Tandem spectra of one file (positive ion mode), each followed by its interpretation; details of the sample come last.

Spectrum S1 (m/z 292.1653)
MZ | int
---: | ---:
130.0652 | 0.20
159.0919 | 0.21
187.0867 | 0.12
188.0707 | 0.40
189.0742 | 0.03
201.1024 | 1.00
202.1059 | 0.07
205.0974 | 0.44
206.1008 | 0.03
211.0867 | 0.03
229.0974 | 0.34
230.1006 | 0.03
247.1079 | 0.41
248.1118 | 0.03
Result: C15H22N3O3+; most likely C15H18N2O3 as [M+NH4]+. No structure assigned. Class: Carboxylic acids and derivatives. Elutes at 176 s.
Fragment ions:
- m/z 130.0652 C9H8N+
- m/z 159.0919 C10H11N2+
- m/z 187.0867 C11H11N2O+
- m/z 188.0707 C11H10NO2+
- m/z 201.1024 C12H13N2O+
- m/z 205.0974 C11H13N2O2+
- m/z 229.0974 C13H13N2O2+
- m/z 247.1079 C13H15N2O3+

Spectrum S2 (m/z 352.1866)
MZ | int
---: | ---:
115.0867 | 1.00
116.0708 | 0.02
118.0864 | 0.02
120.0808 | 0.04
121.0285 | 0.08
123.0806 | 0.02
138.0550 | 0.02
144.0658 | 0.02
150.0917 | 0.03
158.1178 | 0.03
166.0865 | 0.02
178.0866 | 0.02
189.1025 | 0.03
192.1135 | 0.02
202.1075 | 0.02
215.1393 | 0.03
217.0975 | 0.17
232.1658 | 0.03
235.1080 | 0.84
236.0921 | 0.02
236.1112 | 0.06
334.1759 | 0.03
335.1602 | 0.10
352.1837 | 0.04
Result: C17H26N3O5+; most likely C17H25N3O5 as [M+H]+. No structure assigned. Class: Carboxylic acids and derivatives. Elutes at 161 s.
Fragment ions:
- m/z 115.0867 C5H11N2O+
- m/z 121.0285 C7H5O2+
- m/z 217.0975 C12H13N2O2+
- m/z 235.1080 C12H15N2O3+
- m/z 335.1602 C17H23N2O5+
- m/z 352.1837 C17H26N3O5+ precursor

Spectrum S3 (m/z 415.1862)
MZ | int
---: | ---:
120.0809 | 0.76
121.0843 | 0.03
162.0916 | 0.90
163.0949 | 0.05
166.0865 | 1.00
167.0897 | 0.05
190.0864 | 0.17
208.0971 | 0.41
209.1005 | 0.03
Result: Composition C22H27N2O6+; not identified further. Class: Carboxylic acids and derivatives. Elutes at 156 s.
Chance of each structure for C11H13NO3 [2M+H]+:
- N-acetylphenylalanine, CC(=O)NC(Cc1ccccc1)C(=O)O (30%)
- not listed (70%)
Fragment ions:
- m/z 120.0809 C8H10N+
- m/z 162.0916 C10H12NO+
- m/z 166.0865 C9H12NO2+
- m/z 190.0864 C11H12NO2+
- m/z 208.0971 C11H14NO3+

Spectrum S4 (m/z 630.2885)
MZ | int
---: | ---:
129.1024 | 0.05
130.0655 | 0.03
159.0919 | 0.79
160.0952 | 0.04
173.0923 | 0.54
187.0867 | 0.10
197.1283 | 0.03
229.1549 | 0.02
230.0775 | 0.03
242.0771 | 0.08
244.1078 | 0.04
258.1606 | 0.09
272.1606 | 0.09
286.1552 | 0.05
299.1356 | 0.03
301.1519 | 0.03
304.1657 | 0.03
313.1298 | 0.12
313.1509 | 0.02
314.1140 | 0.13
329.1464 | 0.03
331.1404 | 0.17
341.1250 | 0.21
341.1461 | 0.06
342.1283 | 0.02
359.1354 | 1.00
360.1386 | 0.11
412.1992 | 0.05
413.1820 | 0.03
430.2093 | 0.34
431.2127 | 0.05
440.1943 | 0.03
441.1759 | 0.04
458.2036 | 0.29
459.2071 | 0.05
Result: C29H40N7O9+; most likely C29H39N7O9 as [M+H]+. No structure assigned. Class: Polypeptides. Elutes at 171 s.
Fragment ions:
- m/z 129.1024 C6H13N2O+
- m/z 159.0919 C10H11N2+
- m/z 173.0923 C7H13N2O3+
- m/z 187.0867 C11H11N2O+
- m/z 242.0771 C9H12N3O5+
- m/z 244.1078 C13H14N3O2+
- m/z 258.1606 C15H20N3O+
- m/z 286.1552 C16H20N3O2+
- m/z 341.1461 C14H21N4O6+
- m/z 412.1992 C21H26N5O4+
- m/z 458.2036 C22H28N5O6+

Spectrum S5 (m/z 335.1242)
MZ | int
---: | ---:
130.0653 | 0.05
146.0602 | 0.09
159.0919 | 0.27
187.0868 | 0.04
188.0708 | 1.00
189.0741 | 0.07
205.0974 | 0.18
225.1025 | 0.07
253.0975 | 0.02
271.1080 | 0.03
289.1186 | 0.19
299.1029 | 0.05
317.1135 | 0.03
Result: Composition C16H19N2O6+; not identified further. Class: Carboxylic acids and derivatives. Elutes at 165 s.
Fragment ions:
- m/z 130.0653 C9H8N+
- m/z 146.0602 C9H8NO+
- m/z 159.0919 C10H11N2+
- m/z 188.0708 C11H10NO2+
- m/z 205.0974 C11H13N2O2+
- m/z 225.1025 C14H13N2O+
- m/z 289.1186 C15H17N2O4+
- m/z 299.1029 C16H15N2O4+

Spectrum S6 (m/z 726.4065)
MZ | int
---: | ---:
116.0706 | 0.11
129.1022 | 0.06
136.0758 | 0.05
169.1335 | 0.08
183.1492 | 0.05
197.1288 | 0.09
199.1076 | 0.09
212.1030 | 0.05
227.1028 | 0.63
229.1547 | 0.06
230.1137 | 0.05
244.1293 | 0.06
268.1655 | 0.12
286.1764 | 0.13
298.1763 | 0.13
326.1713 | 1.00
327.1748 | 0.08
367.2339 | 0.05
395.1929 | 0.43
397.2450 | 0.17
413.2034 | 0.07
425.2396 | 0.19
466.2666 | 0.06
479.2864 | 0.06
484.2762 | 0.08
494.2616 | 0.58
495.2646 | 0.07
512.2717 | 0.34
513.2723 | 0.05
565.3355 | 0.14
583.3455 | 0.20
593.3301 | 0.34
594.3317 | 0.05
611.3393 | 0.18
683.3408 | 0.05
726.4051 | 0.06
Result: C33H56N7O11+; most likely C33H55N7O11 as [M+H]+. No structure assigned. Class: Polypeptides. Elutes at 171 s.
Fragment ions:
- m/z 116.0706 C5H10NO2+
- m/z 129.1022 C6H13N2O+
- m/z 136.0758 C8H10NO+
- m/z 169.1335 C9H17N2O+
- m/z 183.1492 C10H19N2O+
- m/z 197.1288 C10H17N2O2+
- m/z 199.1076 C9H15N2O3+
- m/z 212.1030 C9H14N3O3+
- m/z 229.1547 C11H21N2O3+
- m/z 268.1655 C13H22N3O3+
- m/z 512.2717 C23H38N5O8+
- m/z 726.4051 C33H56N7O11+ precursor

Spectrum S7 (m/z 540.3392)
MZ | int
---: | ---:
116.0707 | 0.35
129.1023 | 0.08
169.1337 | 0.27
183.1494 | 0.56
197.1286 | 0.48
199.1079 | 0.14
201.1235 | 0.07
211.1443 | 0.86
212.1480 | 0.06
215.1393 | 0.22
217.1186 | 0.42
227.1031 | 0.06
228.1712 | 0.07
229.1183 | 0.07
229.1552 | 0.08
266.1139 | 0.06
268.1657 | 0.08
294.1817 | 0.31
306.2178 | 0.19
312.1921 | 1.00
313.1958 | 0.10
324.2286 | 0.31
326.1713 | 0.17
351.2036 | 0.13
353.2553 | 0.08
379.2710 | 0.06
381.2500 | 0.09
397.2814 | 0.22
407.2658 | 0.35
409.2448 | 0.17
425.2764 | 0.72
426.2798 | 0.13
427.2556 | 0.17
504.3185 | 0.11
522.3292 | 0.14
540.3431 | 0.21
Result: C26H46N5O7+; most likely C26H45N5O7 as [M+H]+. No structure assigned. Class: Polypeptides. Elutes at 170 s.
Fragment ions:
- m/z 116.0707 C5H10NO2+
- m/z 129.1023 C6H13N2O+
- m/z 169.1337 C9H17N2O+
- m/z 183.1494 C10H19N2O+
- m/z 197.1286 C10H17N2O2+
- m/z 199.1079 C9H15N2O3+
- m/z 201.1235 C9H17N2O3+
- m/z 211.1443 C11H19N2O2+
- m/z 215.1393 C10H19N2O3+
- m/z 217.1186 C9H17N2O4+
- m/z 227.1031 C10H15N2O4+
- m/z 228.1712 C11H22N3O2+
- m/z 229.1183 C10H17N2O4+
- m/z 229.1552 C11H21N2O3+
- m/z 266.1139 C12H16N3O4+
- m/z 268.1657 C13H22N3O3+
- m/z 294.1817 C15H24N3O3+
- m/z 306.2178 C17H28N3O2+
- m/z 312.1921 C15H26N3O4+
- m/z 324.2286 C17H30N3O3+
- m/z 326.1713 C15H24N3O5+
- m/z 351.2036 C17H27N4O4+
- m/z 381.2500 C19H33N4O4+
- m/z 397.2814 C20H37N4O4+
- m/z 407.2658 C21H35N4O4+
- m/z 409.2448 C20H33N4O5+
- m/z 425.2764 C21H37N4O5+
- m/z 427.2556 C20H35N4O6+
- m/z 504.3185 C26H42N5O5+
- m/z 522.3292 C26H44N5O6+
- m/z 540.3431 C26H46N5O7+ precursor

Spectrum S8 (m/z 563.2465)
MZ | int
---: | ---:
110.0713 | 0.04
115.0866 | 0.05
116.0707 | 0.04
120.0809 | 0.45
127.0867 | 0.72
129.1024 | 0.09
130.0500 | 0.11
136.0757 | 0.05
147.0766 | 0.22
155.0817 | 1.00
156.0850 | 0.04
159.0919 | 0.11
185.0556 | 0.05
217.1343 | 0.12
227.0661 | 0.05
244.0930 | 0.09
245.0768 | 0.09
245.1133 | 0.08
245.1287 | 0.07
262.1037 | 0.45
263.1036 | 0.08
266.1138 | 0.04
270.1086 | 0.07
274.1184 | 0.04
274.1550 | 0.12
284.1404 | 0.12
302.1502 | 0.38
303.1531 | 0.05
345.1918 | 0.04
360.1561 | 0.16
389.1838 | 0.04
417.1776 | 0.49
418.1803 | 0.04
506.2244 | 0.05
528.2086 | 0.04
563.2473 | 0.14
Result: C25H35N6O9+; most likely C25H34N6O9 as [M+H]+. No structure assigned. Class: Polypeptides. Elutes at 116 s.
Chance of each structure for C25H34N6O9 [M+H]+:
- NCC(=O)N1CCCC1C(=O)NC(Cc1ccccc1)C(=O)NC(CC(=O)O)C(=O)NC(CCC(N)=O)C(=O)O (in silico) (24%)
- not listed (76%)
Fragment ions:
- m/z 110.0713 C5H8N3+
- m/z 115.0866 C5H11N2O+
- m/z 120.0809 C8H10N+
- m/z 127.0867 C6H11N2O+
- m/z 129.1024 C6H13N2O+
- m/z 130.0500 C5H8NO3+
- m/z 136.0757 C8H10NO+
- m/z 147.0766 C5H11N2O3+
- m/z 155.0817 C7H11N2O2+
- m/z 159.0919 C10H11N2+
- m/z 185.0556 C7H9N2O4+
- m/z 217.1343 C13H17N2O+
- m/z 227.0661 C9H11N2O5+
- m/z 244.0930 C9H14N3O5+
- m/z 245.0768 C9H13N2O6+
- m/z 245.1287 C14H17N2O2+
- m/z 262.1037 C9H16N3O6+
- m/z 270.1086 C11H16N3O5+
- m/z 274.1550 C15H20N3O2+
- m/z 284.1404 C16H18N3O2+
- m/z 302.1502 C16H20N3O3+
- m/z 360.1561 C18H22N3O5+
- m/z 417.1776 C20H25N4O6+
- m/z 506.2244 C23H32N5O8+
- m/z 563.2473 C25H35N6O9+ precursor

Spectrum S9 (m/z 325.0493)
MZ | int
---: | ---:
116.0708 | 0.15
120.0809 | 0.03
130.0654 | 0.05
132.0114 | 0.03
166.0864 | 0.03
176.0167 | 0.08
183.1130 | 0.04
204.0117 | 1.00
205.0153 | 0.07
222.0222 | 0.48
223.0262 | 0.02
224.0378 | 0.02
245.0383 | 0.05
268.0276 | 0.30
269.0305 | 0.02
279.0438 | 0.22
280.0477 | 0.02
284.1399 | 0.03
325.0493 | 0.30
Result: C13H13N2O6S+; most likely C13H12N2O6S as [M+H]+. No structure assigned. Class: Carboxylic acids and derivatives. Elutes at 171 s.
Fragment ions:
- m/z 130.0654 C9H8N+
- m/z 176.0167 C9H6NOS+
- m/z 204.0117 C10H6NO2S+
- m/z 222.0222 C10H8NO3S+
- m/z 245.0383 C12H9N2O2S+
- m/z 268.0276 C11H10NO5S+
- m/z 279.0438 C12H11N2O4S+
- m/z 325.0493 C13H13N2O6S+ precursor

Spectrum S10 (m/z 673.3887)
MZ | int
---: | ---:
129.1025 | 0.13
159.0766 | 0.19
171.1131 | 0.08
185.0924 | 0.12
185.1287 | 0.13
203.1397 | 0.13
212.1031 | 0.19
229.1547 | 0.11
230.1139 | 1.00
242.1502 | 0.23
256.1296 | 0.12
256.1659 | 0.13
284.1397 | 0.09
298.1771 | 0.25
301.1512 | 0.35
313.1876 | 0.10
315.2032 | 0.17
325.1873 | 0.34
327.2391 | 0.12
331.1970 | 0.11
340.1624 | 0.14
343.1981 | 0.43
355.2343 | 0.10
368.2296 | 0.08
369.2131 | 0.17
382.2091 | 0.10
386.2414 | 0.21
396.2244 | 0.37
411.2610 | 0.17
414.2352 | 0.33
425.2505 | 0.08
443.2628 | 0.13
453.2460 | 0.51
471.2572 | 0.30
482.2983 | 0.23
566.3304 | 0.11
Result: C29H53N8O10+; most likely C29H52N8O10 as [M+H]+. No structure assigned. Elutes at 183 s.
Fragment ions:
- m/z 129.1025 C6H13N2O+
- m/z 159.0766 C6H11N2O3+
- m/z 171.1131 C8H15N2O2+
- m/z 185.0924 C8H13N2O3+
- m/z 185.1287 C9H17N2O2+
- m/z 203.1397 C9H19N2O3+
- m/z 212.1031 C9H14N3O3+
- m/z 229.1547 C11H21N2O3+
- m/z 242.1502 C11H20N3O3+
- m/z 256.1659 C12H22N3O3+
- m/z 284.1397 C16H18N3O2+
- m/z 327.2391 C16H31N4O3+
- m/z 331.1970 C14H27N4O5+
- m/z 340.1624 C14H22N5O5+
- m/z 566.3304 C26H44N7O7+

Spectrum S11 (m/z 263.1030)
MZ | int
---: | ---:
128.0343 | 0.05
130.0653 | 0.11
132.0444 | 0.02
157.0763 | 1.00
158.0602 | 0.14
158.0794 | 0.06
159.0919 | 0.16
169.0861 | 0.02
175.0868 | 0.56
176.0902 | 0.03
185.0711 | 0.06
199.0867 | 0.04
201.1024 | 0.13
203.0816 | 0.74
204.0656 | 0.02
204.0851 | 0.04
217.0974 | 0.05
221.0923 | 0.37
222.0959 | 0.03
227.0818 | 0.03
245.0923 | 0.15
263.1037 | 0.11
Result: C13H15N2O4+; most likely C13H14N2O4 as [M+H]+. No structure assigned. Class: Indoles and derivatives. Elutes at 118 s.
Chance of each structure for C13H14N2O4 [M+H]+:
- CC(=O)N1C(C(=O)O)CC2(O)c3ccccc3NC12 (40%)
- 2-acetamido-3-(2-oxo-1,3-dihydroindol-3-yl)propanoic acid, CC(=O)NC(CC1C(=O)Nc2ccccc21)C(=O)O (16%)
- not listed (44%)
Fragment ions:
- m/z 128.0343 C5H6NO3+
- m/z 130.0653 C9H8N+
- m/z 157.0763 C10H9N2+
- m/z 158.0602 C10H8NO+
- m/z 159.0919 C10H11N2+
- m/z 175.0868 C10H11N2O+
- m/z 185.0711 C11H9N2O+
- m/z 199.0867 C12H11N2O+
- m/z 201.1024 C12H13N2O+
- m/z 203.0816 C11H11N2O2+
- m/z 217.0974 C12H13N2O2+
- m/z 221.0923 C11H13N2O3+
- m/z 245.0923 C13H13N2O3+
- m/z 263.1037 C13H15N2O4+ precursor

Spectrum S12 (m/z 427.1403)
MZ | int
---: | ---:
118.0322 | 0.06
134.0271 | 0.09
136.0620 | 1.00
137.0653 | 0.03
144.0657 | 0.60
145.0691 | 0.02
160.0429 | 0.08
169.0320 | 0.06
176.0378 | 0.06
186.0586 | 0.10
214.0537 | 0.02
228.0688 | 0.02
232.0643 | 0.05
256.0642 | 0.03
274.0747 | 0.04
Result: C16H23N6O6S+; most likely C16H22N6O6S as [M+H]+. No structure assigned. Class: 5'-deoxyribonucleosides. Elutes at 37 s.
Chance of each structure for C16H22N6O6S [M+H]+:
- CC(=O)NC(CCSCC1OC(n2cnc3c(N)ncnc32)C(O)C1O)C(=O)O (in silico) (21%)
- not listed (79%)
Fragment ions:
- m/z 118.0322 C4H8NOS+
- m/z 134.0271 C4H8NO2S+
- m/z 136.0620 C5H6N5+
- m/z 144.0657 C6H10NO3+
- m/z 160.0429 C6H10NO2S+
- m/z 169.0320 C8H9O2S+
- m/z 176.0378 C6H10NO3S+
- m/z 186.0586 C8H12NO2S+

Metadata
Species: Streptomyces sp.
Instrument: Q Exactive
Medium: ISP-2 agar
Time: 14 days
Method: C18 reversed phase, positive mode DDA, Q Exactive
Material: culture extract
Extract: methanol
Dataset: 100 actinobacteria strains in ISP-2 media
